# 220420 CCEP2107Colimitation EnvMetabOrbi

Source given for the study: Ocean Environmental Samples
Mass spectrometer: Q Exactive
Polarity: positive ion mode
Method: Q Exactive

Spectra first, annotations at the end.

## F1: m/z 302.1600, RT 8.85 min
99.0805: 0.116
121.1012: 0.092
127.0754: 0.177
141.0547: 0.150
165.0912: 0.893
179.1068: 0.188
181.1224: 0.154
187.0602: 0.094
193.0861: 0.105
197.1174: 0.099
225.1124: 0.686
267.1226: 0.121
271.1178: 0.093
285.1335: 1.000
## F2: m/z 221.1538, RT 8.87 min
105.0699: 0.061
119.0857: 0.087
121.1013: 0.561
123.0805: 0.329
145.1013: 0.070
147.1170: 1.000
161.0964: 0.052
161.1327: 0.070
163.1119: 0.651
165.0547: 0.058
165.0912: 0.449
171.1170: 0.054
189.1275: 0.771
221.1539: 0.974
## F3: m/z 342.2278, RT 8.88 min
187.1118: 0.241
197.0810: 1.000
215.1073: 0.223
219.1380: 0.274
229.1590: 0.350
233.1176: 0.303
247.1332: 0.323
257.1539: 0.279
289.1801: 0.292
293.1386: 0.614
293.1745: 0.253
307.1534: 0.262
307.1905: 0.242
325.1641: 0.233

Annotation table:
F1 (302.1600): Ion C14H24NO6+, likely [M+NH4]+ of C14H20O6; structure open.
Assigned peaks: 99.0805: C6H11O+; 121.1012: C9H13+; 127.0754: C7H11O2+; 141.0547: C7H9O3+; 165.0912: C10H13O2+; 179.1068: C11H15O2+; 181.1224: C11H17O2+; 187.0602: C8H11O5+; 193.0861: C11H13O3+; 197.1174: C11H17O3+; 225.1124: C12H17O4+ (loss of C2H7NO2); 267.1226: C14H19O5+ (loss of H2O + NH3); 271.1178: C13H19O6+ (loss of CH5N); 285.1335: C14H21O6+ (loss of NH3)
F2 (221.1538): Composition C14H21O2+; not identified further.
Assigned peaks: 105.0699: C8H9+; 119.0857: C9H11+; 121.1013: C9H13+; 123.0805: C8H11O+ (loss of C6H10O); 145.1013: C11H13+ (loss of C3H8O2); 147.1170: C11H15+ (loss of C3H6O2); 161.0964: C11H13O+ (loss of C3H8O); 161.1327: C12H17+ (loss of C2H4O2); 163.1119: C11H15O+ (loss of C3H6O); 165.0912: C10H13O2+ (loss of C4H8); 171.1170: C13H15+ (loss of CH6O2); 189.1275: C13H17O+ (loss of CH4O); 221.1539: precursor
F3 (342.2278): Ion C18H32NO5+, likely [M+NH4]+ of C18H28O5; structure open.
Assigned peaks: 187.1118: C13H15O+; 197.0810: C10H13O4+; 229.1590: C16H21O+; 247.1332: C15H19O3+ (loss of C3H13NO2); 257.1539: C17H21O2+ (loss of CH11NO3); 289.1801: C18H25O3+ (loss of 2 H2O + NH3); 293.1745: C17H25O4+ (loss of CH7NO); 307.1905: C18H27O4+ (loss of H2O + NH3)
